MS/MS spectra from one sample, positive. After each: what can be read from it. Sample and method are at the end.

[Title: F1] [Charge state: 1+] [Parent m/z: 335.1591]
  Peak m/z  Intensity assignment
   110.074          5
   136.074          4
   175.100          4
   186.119          4
   200.103          4
   201.101          3
   212.108          5
   214.120          8 C14H16NO+
   215.079          8 C12H11N2O2+
   215.123          5
   216.087          4
   228.092         11
   229.103          8 C11H17O5+
   229.134         26
   230.117          5 C14H16NO2+
   239.119          5
   240.100          8 C15H14NO2+ (loss of C2H9NO3)
   241.099          4
   242.068          4
   242.105          3
   243.111         35 C14H15N2O2+ (loss of C3H8O3)
   244.119          7
   255.104          3
   257.127        100 C15H17N2O2+ (loss of C2H6O3)
   258.130         19
   283.103          3
   285.121         68 C16H17N2O3+ (loss of CH6O2)
   286.117          8
   286.182         10
   294.178          3
   303.125          4
   304.159          5
   304.192         10
   318.183          3
   318.216          4
   319.206          4
END
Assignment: Likely formula C17H22N2O5 ([M+H]+, ion C17H23N2O5+). Estimated probability 0.90. It comes off at 3.7 min.

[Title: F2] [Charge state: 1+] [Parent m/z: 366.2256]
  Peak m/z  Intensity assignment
   151.101          3
   162.050          3
   162.084          5
   163.081          3
   176.105          3
   177.076          4
   190.085          4 C11H12NO2+
   191.098          3
   206.118          3
   246.183         12 C16H24NO+
   256.151          3
   256.176          4
   263.160          3
   274.176         57 C17H24NO2+ (loss of C3H8O3)
   275.179          8
   277.189          4
   278.181          3
   279.200          3
   284.158          3
   284.176          3
   302.109          6
   302.173        100 C18H24NO3+ (loss of C2H8O2)
   303.143          4
   303.175         17
   304.180          5
   306.203         39 C18H28NO3+ (loss of C2H4O2)
   307.213          7
   316.191          5 C19H26NO3+ (loss of CH6O2)
   317.203          3
   318.211          5
   334.201         82 C19H28NO4+ (loss of CH4O)
   335.200         16
   346.234          3
   348.203          3
   349.242          7
   366.230          9
END
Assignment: Likely formula C20H31NO5 ([M+H]+, ion C20H32NO5+). Estimated probability 0.90. It comes off at 3.9 min.

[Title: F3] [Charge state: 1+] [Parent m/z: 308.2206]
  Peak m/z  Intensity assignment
    95.091          1
   119.076          1
   122.061          6  C7H8NO+
   123.058          2
   136.072          6
   137.080          2
   144.080          1
   145.064          1
   145.101          2
   147.047          2
   150.087          1
   161.051          1
   163.099          1
   178.127          3
   179.129          8
   180.133          2
   192.121          2
   192.139          3
   204.142          2
   206.153          3
   220.165          1
   234.188          1
   249.153          1
   262.147          1
   262.216         12 C17H28NO+ (loss of CH2O2)
   263.221          4
   271.184          1
   272.200          2
   273.184          1
   276.201          1
   290.212         84 C18H28NO2+ (loss of H2O)
   291.179          5
   291.215         19
   292.180          1
   292.218          4
   308.219        100 C18H30NO3+ precursor
END
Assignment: Likely formula C18H29NO3 ([M+H]+, ion C18H30NO3+). Estimated probability 0.97. It comes off at 4.0 min.

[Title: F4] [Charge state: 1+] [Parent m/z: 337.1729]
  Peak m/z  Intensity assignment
   107.076          5
   124.071          8 C5H11NNaO+
   132.038          4
   134.091          8
   136.074         28 C8H10NO+
   137.073          7
   145.031          7
   145.058          6 C3H10N2NaO3+
   148.076          6 C9H10NO+
   164.044         16
   164.070        100 C9H10NO2+
   165.072          9
   177.054          9 C10H9O3+
   182.082         12
   192.070          5
   204.132          5
   229.076          5 C7H14N2NaO5+
   235.142          6
   236.164          5 C14H22NO2+
   246.162          5
   251.109          5
   260.209          5
   286.182          9
   287.155          6
   288.150          6
   288.197          9
   289.201          7
   290.209          6
   292.221          4
   300.203          5
   304.172         11
   306.213          6
   307.213         10
   318.206          7
   319.198         11
   320.208         14
END
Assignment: Composition C15H26N2NaO5+; not identified further. This ion alone may not settle the call. Estimated probability 0.91. It comes off at 3.5 min.

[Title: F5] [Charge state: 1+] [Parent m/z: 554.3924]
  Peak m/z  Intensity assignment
   110.068          4
   114.094          3
   117.074          4
   130.042          3
   145.104          3
   169.122          3
   175.992          3
   183.147          5 C10H19N2O+
   185.062          3
   185.168          3
   186.921          3
   197.118          3
   199.181         85
   200.187          6
   215.142          5 C15H19O+
   223.109          3
   223.144          4
   227.175         67 C12H23N2O2+
   228.180         11
   229.153        100 C11H21N2O3+
   230.153         12 C15H20NO+
   231.166          4
   259.127          4
   277.141          4
   282.170          3
   283.189          4
   301.164          4
   320.069          3
   328.212          4 C17H30NO5+
   329.227          7 C18H33O5+
   362.200          3
   413.175          3
   531.261          3
   537.184          3
   552.224          3
   552.312          4
END
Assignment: Likely formula C28H51N5O6 ([M+H]+, ion C28H52N5O6+). Class: Polypeptides. Estimated probability 0.92. It comes off at 3.7 min.

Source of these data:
Source given for the study: animalia
Instrument: maXis
Preparation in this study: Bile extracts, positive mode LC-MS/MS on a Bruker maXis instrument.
Material: bile
Method: positive mode LC-MS/MS, maXis
Study: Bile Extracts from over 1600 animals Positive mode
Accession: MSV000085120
